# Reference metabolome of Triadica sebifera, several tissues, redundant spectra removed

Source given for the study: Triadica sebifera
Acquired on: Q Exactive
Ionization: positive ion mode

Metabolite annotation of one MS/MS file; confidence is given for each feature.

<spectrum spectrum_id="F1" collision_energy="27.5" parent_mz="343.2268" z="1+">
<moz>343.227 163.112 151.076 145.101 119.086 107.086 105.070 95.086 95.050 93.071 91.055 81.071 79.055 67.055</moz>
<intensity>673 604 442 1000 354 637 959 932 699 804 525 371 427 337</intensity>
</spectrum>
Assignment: Composition C22H31O3+; not identified further. Confidence 1.00.

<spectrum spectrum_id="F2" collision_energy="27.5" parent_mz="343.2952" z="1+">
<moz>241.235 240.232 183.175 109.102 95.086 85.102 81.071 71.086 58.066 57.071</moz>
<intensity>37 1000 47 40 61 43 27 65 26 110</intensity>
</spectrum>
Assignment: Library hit: Lauramidopropyl betaine; C19H38N2O3; [M+H]+; CCCCCCCCCCCC(=O)NCCC[N+](C)(C)CC(=O)[O-]. Chain isomers are possible. (Organic acids and derivatives / Carboxylic acids and derivatives)

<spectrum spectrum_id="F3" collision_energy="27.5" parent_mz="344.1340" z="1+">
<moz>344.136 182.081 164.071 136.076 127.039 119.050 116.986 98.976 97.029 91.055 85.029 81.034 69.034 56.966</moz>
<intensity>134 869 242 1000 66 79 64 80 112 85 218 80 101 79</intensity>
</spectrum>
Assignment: Composition C15H22NO8+; not identified further. Confidence 1.00.
Ranked candidates for C15H21NO8 [M+H]+: beta-Glucopyranosyl-O-tyrosine, NC(Cc1ccc(OC2OC(CO)C(O)C(O)C2O)cc1)C(=O)O: 0.24; something else: 0.76

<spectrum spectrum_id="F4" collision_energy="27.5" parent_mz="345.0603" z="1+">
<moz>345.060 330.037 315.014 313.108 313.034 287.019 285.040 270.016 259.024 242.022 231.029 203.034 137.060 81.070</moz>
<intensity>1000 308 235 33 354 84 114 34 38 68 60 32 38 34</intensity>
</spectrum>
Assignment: Composition C17H13O8+; not identified further. Confidence 1.00.

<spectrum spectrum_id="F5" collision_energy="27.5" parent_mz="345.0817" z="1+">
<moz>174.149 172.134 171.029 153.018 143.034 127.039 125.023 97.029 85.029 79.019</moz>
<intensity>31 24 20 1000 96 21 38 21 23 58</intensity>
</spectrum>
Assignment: Composition C14H17O10+; not identified further. Likely class: Organooxygen compounds. Confidence 1.00.

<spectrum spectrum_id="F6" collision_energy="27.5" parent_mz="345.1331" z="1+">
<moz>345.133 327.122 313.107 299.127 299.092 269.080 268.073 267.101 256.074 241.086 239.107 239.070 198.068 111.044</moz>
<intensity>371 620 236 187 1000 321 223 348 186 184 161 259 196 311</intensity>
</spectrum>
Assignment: Likely formula C19H20O6 ([M+H]+, ion C19H21O6+). Likely class: 2-arylbenzofuran flavonoids. Confidence 0.99.

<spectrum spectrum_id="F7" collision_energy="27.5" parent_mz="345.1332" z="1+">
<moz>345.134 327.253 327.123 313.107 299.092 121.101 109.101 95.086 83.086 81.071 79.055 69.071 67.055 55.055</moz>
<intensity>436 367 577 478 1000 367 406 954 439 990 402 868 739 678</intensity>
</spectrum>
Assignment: Composition C19H21O6+; not identified further. Confidence 0.97.

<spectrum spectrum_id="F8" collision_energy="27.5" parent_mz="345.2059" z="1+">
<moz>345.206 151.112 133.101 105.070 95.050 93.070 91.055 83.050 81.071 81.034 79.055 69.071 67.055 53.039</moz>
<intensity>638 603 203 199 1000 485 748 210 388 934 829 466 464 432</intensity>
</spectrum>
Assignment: Composition C21H29O4+; not identified further. Confidence 1.00.

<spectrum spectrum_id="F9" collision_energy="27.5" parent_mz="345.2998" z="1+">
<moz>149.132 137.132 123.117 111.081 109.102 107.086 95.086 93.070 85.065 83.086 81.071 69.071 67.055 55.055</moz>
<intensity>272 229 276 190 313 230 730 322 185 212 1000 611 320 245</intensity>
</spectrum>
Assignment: Composition C20H41O4+; not identified further. Confidence 0.92.

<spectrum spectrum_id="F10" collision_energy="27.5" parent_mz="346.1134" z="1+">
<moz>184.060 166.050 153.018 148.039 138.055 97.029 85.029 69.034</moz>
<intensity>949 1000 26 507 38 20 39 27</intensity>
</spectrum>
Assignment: Composition C14H20NO9+; not identified further. Confidence 1.00.

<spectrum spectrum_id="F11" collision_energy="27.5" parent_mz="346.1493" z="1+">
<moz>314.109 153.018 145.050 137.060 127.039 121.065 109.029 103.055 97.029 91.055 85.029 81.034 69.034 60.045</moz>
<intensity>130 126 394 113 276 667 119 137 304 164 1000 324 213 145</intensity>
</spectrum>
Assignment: Likely formula C15H20O8 ([M+NH4]+, ion C15H24NO8+). Confidence 0.95.
Ranked candidates for C15H20O8 [M+NH4]+: 3-phenyllactyl-glucose, O=C(OC1OC(CO)C(O)C(O)C1O)C(O)Cc1ccccc1: 0.14; O=C(O)C(Cc1ccccc1)OC1OC(CO)C(O)C(O)C1O (in silico): 0.06; O=C(O)C(COC1OC(CO)C(O)C(O)C1O)c1ccccc1: 0.03; something else: 0.77

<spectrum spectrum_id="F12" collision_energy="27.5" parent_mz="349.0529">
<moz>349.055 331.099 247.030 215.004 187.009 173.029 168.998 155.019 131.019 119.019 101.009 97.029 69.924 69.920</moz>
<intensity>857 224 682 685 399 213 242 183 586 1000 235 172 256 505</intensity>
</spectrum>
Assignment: Not annotated.

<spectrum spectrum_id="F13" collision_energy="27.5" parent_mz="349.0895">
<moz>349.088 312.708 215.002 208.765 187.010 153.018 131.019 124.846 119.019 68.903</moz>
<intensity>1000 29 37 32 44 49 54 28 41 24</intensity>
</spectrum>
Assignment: No confident match or formula.

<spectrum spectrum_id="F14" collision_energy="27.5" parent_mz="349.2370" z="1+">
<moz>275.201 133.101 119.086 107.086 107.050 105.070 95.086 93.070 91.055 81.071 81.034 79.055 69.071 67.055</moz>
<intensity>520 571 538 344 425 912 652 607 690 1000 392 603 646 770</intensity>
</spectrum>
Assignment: Composition C21H33O4+; not identified further. Confidence 1.00.
Ranked candidates for C21H34O5 [M+H-H2O]+: CCC=CCC1C(=O)C=CC1CCCCCCCC(=O)OCC(O)CO: 0.38; something else: 0.62

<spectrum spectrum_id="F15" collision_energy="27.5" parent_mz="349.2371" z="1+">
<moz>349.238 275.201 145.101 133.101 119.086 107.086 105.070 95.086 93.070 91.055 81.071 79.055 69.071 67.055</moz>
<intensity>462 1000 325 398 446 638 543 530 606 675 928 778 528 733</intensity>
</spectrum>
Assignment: Composition C21H33O4+; not identified further. Confidence 1.00.
Ranked candidates for C21H34O5 [M+H-H2O]+: CCC=CCC1C(=O)C=CC1CCCCCCCC(=O)OCC(O)CO: 0.38; something else: 0.62

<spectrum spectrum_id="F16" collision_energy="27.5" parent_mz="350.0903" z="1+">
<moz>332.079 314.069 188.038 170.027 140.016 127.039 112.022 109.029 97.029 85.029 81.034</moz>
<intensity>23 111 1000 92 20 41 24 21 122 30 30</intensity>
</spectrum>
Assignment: Ion formula probably C13H20NO8S+. Confidence 0.85.

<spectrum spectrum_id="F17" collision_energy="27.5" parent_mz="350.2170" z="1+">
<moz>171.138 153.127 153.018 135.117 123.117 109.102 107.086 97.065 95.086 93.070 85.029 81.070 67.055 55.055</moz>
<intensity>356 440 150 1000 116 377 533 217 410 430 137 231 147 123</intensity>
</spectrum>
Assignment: Likely formula C16H28O7 ([M+NH4]+, ion C16H32NO7+). Confidence 0.97.

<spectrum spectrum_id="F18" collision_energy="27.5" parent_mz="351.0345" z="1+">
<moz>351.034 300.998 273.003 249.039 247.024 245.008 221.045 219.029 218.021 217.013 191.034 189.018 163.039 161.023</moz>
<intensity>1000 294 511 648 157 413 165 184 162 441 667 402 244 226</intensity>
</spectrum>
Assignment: Composition C15H11O10+; not identified further. Confidence 1.00.

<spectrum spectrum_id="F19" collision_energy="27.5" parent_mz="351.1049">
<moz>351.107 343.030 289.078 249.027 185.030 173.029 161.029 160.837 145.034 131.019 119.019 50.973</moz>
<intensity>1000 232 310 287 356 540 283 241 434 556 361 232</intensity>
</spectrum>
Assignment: Unknown.

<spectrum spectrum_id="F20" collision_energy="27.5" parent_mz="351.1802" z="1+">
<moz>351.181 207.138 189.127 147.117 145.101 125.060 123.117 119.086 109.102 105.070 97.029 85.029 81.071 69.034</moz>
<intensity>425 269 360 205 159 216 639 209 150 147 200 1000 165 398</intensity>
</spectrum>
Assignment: Composition C19H27O6+; not identified further. Confidence 1.00.
